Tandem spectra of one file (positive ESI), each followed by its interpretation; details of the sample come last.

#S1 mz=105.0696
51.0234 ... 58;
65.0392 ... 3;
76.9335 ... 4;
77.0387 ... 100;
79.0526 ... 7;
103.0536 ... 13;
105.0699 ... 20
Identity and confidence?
The ion is C8H9+.
Peak assignments: 51.0234 = C4H3+ (C4H6 lost); 77.0387 = C6H5+ (C2H4 lost); 105.0699 = C8H9+ precursor

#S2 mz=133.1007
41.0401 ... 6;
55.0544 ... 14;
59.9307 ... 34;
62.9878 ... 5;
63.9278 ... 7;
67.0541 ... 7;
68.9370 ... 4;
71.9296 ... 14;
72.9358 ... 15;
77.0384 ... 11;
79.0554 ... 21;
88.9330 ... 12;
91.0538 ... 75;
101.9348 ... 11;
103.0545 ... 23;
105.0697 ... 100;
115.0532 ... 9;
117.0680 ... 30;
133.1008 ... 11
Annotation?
The ion is C10H13+.
Peak assignments: 55.0544 = C4H7+ (C6H6 lost); 67.0541 = C5H7+ (C5H6 lost); 77.0384 = C6H5+ (C4H8 lost); 91.0538 = C7H7+ (C3H6 lost); 103.0545 = C8H7+ (C2H6 lost); 105.0697 = C8H9+ (C2H4 lost); 133.1008 = C10H13+ precursor

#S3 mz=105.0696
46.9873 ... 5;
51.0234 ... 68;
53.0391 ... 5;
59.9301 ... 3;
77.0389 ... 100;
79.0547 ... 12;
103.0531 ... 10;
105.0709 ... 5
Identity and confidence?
The ion is C8H9+.
Peak assignments: 51.0234 = C4H3+ (C4H6 lost); 53.0391 = C4H5+ (C4H4 lost); 77.0389 = C6H5+ (C2H4 lost); 79.0547 = C6H7+ (C2H2 lost); 105.0709 = C8H9+ precursor

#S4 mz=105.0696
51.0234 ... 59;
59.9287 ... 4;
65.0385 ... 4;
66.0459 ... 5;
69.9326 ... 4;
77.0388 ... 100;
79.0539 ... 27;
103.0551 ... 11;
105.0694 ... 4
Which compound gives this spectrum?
The ion is C8H9+.
Peak assignments: 51.0234 = C4H3+ (C4H6 lost); 65.0385 = C5H5+ (C3H4 lost); 77.0388 = C6H5+ (C2H4 lost); 79.0539 = C6H7+ (C2H2 lost); 105.0694 = C8H9+ precursor

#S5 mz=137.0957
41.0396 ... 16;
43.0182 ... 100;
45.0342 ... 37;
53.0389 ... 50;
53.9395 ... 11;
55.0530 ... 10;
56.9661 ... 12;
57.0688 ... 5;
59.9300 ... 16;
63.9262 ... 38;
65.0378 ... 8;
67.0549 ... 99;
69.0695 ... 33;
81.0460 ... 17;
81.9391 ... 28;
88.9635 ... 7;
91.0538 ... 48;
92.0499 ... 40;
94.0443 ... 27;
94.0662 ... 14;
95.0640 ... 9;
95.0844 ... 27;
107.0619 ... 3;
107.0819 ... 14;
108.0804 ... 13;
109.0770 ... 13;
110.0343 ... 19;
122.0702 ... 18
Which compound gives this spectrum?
The ion is C9H13O+.
Peak assignments: 41.0396 = C3H5+ (C6H8O lost); 43.0182 = C2H3O+ (C7H10 lost); 45.0342 = C2H5O+ (C7H8 lost); 53.0389 = C4H5+ (C5H8O lost); 55.0530 = C4H7+ (C5H6O lost); 57.0688 = C4H9+ (C5H4O lost); 65.0378 = C5H5+ (C4H8O lost); 67.0549 = C5H7+ (C4H6O lost); 69.0695 = C5H9+ (C4H4O lost); 91.0538 = C7H7+ (C2H6O lost); 95.0844 = C7H11+ (C2H2O lost)

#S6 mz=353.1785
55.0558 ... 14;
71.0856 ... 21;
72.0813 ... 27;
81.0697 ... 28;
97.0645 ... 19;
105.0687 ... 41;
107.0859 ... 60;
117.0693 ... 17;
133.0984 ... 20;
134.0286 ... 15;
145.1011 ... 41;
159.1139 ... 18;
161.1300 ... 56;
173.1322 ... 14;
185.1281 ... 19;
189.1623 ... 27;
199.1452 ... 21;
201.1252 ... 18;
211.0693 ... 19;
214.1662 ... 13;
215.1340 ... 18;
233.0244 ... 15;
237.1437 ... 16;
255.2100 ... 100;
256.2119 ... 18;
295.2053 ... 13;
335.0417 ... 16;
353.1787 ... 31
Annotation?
The ion is C19H29O4S+. Class: Steroids and steroid derivatives.
Peak assignments: 71.0856 = C5H11+; 81.0697 = C6H9+; 97.0645 = C6H9O+; 105.0687 = C8H9+; 107.0859 = C8H11+; 117.0693 = C9H9+; 145.1011 = C11H13+; 173.1322 = C13H17+ (C6H12O4S lost); 189.1623 = C14H21+ (C5H8O4S lost); 255.2100 = C19H27+ (H2O4S lost); 353.1787 = C19H29O4S+ precursor
Ranked candidates: epiandrosterone sulfate, CC12CCC3C(CCC4CC(OS(=O)(=O)O)CCC43C)C1CCC2=O as [M+H-H2O]+ 0.06; CC12CCC3C(CC=C4CC(OS(=O)O)CCC43C)C1CCC2=O as [M+H]+ 0.05; not listed 0.89

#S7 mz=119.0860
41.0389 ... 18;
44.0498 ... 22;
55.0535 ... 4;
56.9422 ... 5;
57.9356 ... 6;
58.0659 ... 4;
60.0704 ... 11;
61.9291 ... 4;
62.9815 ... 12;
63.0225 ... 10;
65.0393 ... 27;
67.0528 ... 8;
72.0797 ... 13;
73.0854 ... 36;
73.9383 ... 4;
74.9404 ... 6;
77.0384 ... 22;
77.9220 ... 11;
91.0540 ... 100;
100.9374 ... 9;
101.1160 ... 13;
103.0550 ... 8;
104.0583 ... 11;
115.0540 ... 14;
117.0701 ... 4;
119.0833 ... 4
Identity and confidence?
The ion is C9H11+.
Peak assignments: 41.0389 = C3H5+ (C6H6 lost); 55.0535 = C4H7+ (C5H4 lost); 63.0225 = C5H3+ (C4H8 lost); 65.0393 = C5H5+ (C4H6 lost); 77.0384 = C6H5+ (C3H6 lost); 91.0540 = C7H7+ (C2H4 lost); 103.0550 = C8H7+ (CH4 lost)

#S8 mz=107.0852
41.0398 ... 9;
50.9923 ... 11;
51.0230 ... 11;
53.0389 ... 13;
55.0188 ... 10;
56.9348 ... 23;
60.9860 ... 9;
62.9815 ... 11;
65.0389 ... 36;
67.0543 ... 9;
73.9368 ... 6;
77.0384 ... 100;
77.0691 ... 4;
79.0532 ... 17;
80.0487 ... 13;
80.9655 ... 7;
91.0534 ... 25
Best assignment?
The ion is C8H11+.
Peak assignments: 51.0230 = C4H3+ (C4H8 lost); 53.0389 = C4H5+ (C4H6 lost); 65.0389 = C5H5+ (C3H6 lost); 67.0543 = C5H7+ (C3H4 lost); 77.0384 = C6H5+ (C2H6 lost); 79.0532 = C6H7+ (C2H4 lost); 91.0534 = C7H7+ (CH4 lost)

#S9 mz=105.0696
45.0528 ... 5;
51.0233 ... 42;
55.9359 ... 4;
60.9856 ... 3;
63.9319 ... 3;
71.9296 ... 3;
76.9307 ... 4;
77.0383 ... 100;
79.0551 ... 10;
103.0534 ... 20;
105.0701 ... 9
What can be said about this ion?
The ion is C8H9+.
Peak assignments: 51.0233 = C4H3+ (C4H6 lost); 77.0383 = C6H5+ (C2H4 lost); 79.0551 = C6H7+ (C2H2 lost); 105.0701 = C8H9+ precursor

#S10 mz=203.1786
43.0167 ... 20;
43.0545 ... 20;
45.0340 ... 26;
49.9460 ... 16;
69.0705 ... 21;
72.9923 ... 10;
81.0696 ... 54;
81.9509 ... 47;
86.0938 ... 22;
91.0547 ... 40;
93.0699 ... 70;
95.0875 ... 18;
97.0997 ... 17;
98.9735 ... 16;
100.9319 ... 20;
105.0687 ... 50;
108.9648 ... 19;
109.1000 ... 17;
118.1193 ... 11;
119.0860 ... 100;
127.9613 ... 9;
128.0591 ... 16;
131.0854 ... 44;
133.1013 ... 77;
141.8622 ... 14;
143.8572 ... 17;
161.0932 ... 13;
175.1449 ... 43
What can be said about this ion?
The ion is C15H23+.
Peak assignments: 43.0545 = C3H7+ (C12H16 lost); 69.0705 = C5H9+ (C10H14 lost); 81.0696 = C6H9+ (C9H14 lost); 91.0547 = C7H7+ (C8H16 lost); 93.0699 = C7H9+ (C8H14 lost); 105.0687 = C8H9+ (C7H14 lost); 109.1000 = C8H13+ (C7H10 lost); 119.0860 = C9H11+ (C6H12 lost); 131.0854 = C10H11+ (C5H12 lost); 133.1013 = C10H13+ (C5H10 lost)

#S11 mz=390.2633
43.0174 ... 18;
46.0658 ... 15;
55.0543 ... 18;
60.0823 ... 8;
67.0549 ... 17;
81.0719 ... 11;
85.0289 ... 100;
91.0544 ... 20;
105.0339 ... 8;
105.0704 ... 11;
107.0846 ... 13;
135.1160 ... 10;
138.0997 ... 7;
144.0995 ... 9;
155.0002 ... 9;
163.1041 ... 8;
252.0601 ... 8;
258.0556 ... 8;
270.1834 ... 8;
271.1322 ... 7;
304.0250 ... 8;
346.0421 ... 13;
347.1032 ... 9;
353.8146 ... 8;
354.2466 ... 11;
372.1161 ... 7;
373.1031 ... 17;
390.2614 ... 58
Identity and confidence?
The ion is C23H36NO4+.
Peak assignments: 43.0174 = C2H3O+; 46.0658 = C2H8N+; 55.0543 = C4H7+; 67.0549 = C5H7+; 85.0289 = C4H5O2+; 91.0544 = C7H7+; 105.0339 = C7H5O+; 105.0704 = C8H9+; 107.0846 = C8H11+; 135.1160 = C10H15+; 270.1834 = C18H24NO+ (C5H12O3 lost); 390.2614 = C23H36NO4+ precursor

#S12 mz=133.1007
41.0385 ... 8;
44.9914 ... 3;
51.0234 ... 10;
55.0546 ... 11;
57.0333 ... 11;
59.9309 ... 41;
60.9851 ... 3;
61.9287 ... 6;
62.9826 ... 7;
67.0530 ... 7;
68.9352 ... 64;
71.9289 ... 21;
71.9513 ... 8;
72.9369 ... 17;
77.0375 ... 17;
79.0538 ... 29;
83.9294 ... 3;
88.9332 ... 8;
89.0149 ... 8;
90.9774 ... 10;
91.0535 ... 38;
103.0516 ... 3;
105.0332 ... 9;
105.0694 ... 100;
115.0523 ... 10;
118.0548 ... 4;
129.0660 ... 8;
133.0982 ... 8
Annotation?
The ion is C10H13+.
Peak assignments: 41.0385 = C3H5+ (C7H8 lost); 51.0234 = C4H3+ (C6H10 lost); 55.0546 = C4H7+ (C6H6 lost); 67.0530 = C5H7+ (C5H6 lost); 77.0375 = C6H5+ (C4H8 lost); 79.0538 = C6H7+ (C4H6 lost); 91.0535 = C7H7+ (C3H6 lost); 105.0694 = C8H9+ (C2H4 lost)

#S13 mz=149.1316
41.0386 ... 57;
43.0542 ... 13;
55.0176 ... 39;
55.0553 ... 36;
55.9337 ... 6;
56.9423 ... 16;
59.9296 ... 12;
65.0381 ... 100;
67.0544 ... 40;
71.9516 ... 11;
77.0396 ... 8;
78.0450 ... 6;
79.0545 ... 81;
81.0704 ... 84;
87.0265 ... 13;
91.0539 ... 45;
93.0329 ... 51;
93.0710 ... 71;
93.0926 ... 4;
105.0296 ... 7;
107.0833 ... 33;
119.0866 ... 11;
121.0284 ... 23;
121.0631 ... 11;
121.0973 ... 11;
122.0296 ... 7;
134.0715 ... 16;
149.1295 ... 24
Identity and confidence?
The ion is C11H17+.
Peak assignments: 41.0386 = C3H5+ (C8H12 lost); 43.0542 = C3H7+ (C8H10 lost); 55.0553 = C4H7+ (C7H10 lost); 65.0381 = C5H5+ (C6H12 lost); 67.0544 = C5H7+ (C6H10 lost); 77.0396 = C6H5+ (C5H12 lost); 79.0545 = C6H7+ (C5H10 lost); 81.0704 = C6H9+ (C5H8 lost); 91.0539 = C7H7+ (C4H10 lost); 119.0866 = C9H11+ (C2H6 lost)

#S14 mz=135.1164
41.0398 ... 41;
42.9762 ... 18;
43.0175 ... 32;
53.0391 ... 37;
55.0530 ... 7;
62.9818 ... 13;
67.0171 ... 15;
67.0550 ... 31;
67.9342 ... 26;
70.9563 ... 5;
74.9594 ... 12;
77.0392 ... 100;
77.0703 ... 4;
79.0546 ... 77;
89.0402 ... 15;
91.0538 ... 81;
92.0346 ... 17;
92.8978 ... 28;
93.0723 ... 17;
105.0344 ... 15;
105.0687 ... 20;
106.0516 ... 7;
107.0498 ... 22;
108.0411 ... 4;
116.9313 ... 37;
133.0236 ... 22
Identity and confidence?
The ion is C10H15+.
Peak assignments: 53.0391 = C4H5+ (C6H10 lost); 55.0530 = C4H7+ (C6H8 lost); 67.0550 = C5H7+ (C5H8 lost); 77.0392 = C6H5+ (C4H10 lost); 79.0546 = C6H7+ (C4H8 lost); 91.0538 = C7H7+ (C3H8 lost); 105.0687 = C8H9+ (C2H6 lost)

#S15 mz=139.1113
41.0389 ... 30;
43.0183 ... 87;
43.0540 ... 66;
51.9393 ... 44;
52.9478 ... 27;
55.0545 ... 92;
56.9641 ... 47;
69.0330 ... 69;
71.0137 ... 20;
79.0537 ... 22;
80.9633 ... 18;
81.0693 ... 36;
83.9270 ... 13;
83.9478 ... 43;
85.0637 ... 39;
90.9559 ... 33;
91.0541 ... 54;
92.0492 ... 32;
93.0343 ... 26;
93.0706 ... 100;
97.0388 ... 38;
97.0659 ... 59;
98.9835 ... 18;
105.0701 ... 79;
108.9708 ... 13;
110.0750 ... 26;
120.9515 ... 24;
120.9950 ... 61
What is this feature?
The ion is C9H15O+.
Peak assignments: 41.0389 = C3H5+ (C6H10O lost); 43.0183 = C2H3O+ (C7H12 lost); 43.0540 = C3H7+ (C6H8O lost); 55.0545 = C4H7+ (C5H8O lost); 69.0330 = C4H5O+ (C5H10 lost); 79.0537 = C6H7+ (C3H8O lost); 81.0693 = C6H9+ (C3H6O lost); 85.0637 = C5H9O+ (C4H6 lost); 91.0541 = C7H7+ (C2H8O lost); 93.0706 = C7H9+ (C2H6O lost); 105.0701 = C8H9+ (CH6O lost)
Ranked candidates for C9H14O [M+H]+: Isophorone, CC1=CC(=O)CC(C)(C)C1 0.06; CC(C)C1C=CC(=O)CC1 0.05; not listed 0.89

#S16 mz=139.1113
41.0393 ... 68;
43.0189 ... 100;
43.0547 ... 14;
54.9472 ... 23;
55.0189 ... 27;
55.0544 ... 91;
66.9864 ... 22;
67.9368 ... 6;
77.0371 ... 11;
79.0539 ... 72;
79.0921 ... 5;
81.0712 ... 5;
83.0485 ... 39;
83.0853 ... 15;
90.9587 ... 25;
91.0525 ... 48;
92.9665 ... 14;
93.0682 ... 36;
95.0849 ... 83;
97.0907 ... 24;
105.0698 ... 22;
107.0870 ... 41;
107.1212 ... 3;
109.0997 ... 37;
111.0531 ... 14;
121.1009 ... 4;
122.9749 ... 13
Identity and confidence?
Ion C9H15O+, likely [M+H]+ of C9H14O; structure open.
Peak assignments: 41.0393 = C3H5+ (C6H10O lost); 43.0189 = C2H3O+ (C7H12 lost); 43.0547 = C3H7+ (C6H8O lost); 55.0189 = C3H3O+ (C6H12 lost); 55.0544 = C4H7+ (C5H8O lost); 79.0539 = C6H7+ (C3H8O lost); 83.0485 = C5H7O+ (C4H8 lost); 83.0853 = C6H11+ (C3H4O lost); 95.0849 = C7H11+ (C2H4O lost); 105.0698 = C8H9+ (CH6O lost); 121.1009 = C9H13+ (H2O lost)
Ranked candidates for C9H14O [M+H]+: Isophorone, CC1=CC(=O)CC(C)(C)C1 0.30; Trans,cis-2,6-Nonadienal, CCC=CCCC=CC=O 0.18; CC(C)C1C=CC(=O)CC1 0.08; not listed 0.44

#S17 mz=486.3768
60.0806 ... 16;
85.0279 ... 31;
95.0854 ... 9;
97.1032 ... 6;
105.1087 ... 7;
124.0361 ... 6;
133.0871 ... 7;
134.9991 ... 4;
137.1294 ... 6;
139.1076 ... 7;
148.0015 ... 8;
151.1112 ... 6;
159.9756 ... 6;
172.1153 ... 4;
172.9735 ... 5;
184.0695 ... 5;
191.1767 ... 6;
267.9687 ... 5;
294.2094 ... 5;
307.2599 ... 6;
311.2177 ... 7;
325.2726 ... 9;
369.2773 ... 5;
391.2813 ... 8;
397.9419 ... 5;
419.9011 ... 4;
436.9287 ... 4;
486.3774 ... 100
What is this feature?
CAR 20:1;O2, C27H51NO6, [M+H]+; acylcarnitine by its class-specific fragments. The places of the oxygens and of any double bond are not determined.
Peak assignments: 60.0806 = C3H10N+; 85.0279 = C4H5O2+; 95.0854 = C7H11+; 151.1112 = C10H15O+; 325.2726 = C20H37O3+ (C7H15NO3 lost); 369.2773 = C25H37O2+ (C2H15NO4 lost); 391.2813 = C24H39O4+ (C3H13NO2 lost); 486.3774 = C27H52NO6+ precursor

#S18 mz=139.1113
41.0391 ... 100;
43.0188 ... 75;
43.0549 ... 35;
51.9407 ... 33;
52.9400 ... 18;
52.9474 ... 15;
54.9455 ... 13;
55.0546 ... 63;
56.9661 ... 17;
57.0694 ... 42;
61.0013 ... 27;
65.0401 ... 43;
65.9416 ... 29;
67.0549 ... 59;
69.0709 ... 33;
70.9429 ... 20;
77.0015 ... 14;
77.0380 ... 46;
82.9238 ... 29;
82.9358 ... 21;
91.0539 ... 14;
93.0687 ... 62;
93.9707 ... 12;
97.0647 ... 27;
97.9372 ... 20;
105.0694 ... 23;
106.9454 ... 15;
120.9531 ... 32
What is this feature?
The ion is C9H15O+.
Peak assignments: 41.0391 = C3H5+ (C6H10O lost); 43.0188 = C2H3O+ (C7H12 lost); 43.0549 = C3H7+ (C6H8O lost); 55.0546 = C4H7+ (C5H8O lost); 57.0694 = C4H9+ (C5H6O lost); 67.0549 = C5H7+ (C4H8O lost); 69.0709 = C5H9+ (C4H6O lost); 77.0380 = C6H5+ (C3H10O lost); 91.0539 = C7H7+ (C2H8O lost); 93.0687 = C7H9+ (C2H6O lost); 97.0647 = C6H9O+ (C3H6 lost); 105.0694 = C8H9+ (CH6O lost)
Ranked candidates: 9-Hydroxynonanoic acid, O=C(O)CCCCCCCCO as [M+H-2H2O]+ 0.13; Phorone, CC(C)=CC(=O)C=C(C)C as [M+H]+ 0.05; Trans,cis-2,6-Nonadienal, CCC=CCCC=CC=O as [M+H]+ 0.05; not listed 0.77

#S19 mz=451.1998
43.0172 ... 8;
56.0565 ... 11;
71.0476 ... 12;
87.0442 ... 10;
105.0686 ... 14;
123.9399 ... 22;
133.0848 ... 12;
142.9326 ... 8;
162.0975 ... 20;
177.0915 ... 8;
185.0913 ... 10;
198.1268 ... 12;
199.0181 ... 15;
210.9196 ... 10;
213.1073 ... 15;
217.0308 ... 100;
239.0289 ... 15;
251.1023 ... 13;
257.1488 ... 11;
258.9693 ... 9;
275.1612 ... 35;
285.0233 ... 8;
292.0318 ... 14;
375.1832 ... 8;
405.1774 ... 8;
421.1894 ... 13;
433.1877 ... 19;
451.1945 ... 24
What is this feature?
Best formula C22H23FN8O2 as [M+H]+; not identified further.
Peak assignments: 43.0172 = C2H3O+; 87.0442 = C4H7O2+; 105.0686 = C8H9+; 177.0915 = C11H13O2+; 198.1268 = C14H16N+; 213.1073 = C15H14F+; 251.1023 = C13H11N6+; 257.1488 = C13H17N6+ (C9H7FN2O2 lost); 405.1774 = C20H21N8O2+ (C2H3F lost); 421.1894 = C21H22FN8O+ (CH2O lost); 433.1877 = C22H22FN8O+ (H2O lost); 451.1945 = C22H24FN8O2+ precursor

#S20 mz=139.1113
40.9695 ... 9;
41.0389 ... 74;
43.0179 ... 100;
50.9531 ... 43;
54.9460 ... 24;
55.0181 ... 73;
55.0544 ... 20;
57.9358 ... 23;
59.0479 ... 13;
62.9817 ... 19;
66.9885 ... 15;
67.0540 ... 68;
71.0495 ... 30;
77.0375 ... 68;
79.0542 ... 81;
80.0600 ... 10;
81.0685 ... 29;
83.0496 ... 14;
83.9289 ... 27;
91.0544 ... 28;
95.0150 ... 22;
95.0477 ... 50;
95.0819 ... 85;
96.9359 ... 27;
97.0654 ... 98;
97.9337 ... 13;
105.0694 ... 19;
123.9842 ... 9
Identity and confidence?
Ion C9H15O+, likely [M+H]+ of C9H14O; structure open.
Peak assignments: 41.0389 = C3H5+ (C6H10O lost); 43.0179 = C2H3O+ (C7H12 lost); 55.0181 = C3H3O+ (C6H12 lost); 55.0544 = C4H7+ (C5H8O lost); 59.0479 = C3H7O+ (C6H8 lost); 67.0540 = C5H7+ (C4H8O lost); 71.0495 = C4H7O+ (C5H8 lost); 77.0375 = C6H5+ (C3H10O lost); 79.0542 = C6H7+ (C3H8O lost); 83.0496 = C5H7O+ (C4H8 lost); 91.0544 = C7H7+ (C2H8O lost); 97.0654 = C6H9O+ (C3H6 lost); 105.0694 = C8H9+ (CH6O lost)
Ranked candidates for C9H14O [M+H]+: CC(C)C1C=CC(=O)CC1 0.39; CC1(C)C2CCC(=O)C1C2 0.04; 5-Isopropylbicyclo[3.1.0]hexan-2-one, CC(C)C12CCC(=O)C1C2 0.03; not listed 0.54

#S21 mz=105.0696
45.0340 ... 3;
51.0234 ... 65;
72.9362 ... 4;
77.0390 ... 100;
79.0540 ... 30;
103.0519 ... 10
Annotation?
The ion is C8H9+.
Peak assignments: 51.0234 = C4H3+ (C4H6 lost); 77.0390 = C6H5+ (C2H4 lost); 79.0540 = C6H7+ (C2H2 lost)

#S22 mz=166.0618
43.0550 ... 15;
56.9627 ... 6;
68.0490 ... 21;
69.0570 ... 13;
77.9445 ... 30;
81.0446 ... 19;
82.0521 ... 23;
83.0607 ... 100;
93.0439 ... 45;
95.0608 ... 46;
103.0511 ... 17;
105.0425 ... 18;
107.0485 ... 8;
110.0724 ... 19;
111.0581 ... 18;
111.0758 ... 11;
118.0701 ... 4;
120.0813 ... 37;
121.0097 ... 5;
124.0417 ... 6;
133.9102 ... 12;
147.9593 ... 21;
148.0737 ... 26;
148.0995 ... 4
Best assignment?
The ion is C7H8N3O2+. Class: Carboxylic acids and derivatives.
Peak assignments: 68.0490 = C4H6N+ (C3H2N2O2 lost); 81.0446 = C4H5N2+ (C3H3NO2 lost); 83.0607 = C4H7N2+ (C3HNO2 lost); 93.0439 = C5H5N2+ (C2H3NO2 lost); 95.0608 = C5H7N2+ (C2HNO2 lost)

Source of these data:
Species: Homo sapiens
Acquired on: 6545 Q-TOF LC/MS
Study: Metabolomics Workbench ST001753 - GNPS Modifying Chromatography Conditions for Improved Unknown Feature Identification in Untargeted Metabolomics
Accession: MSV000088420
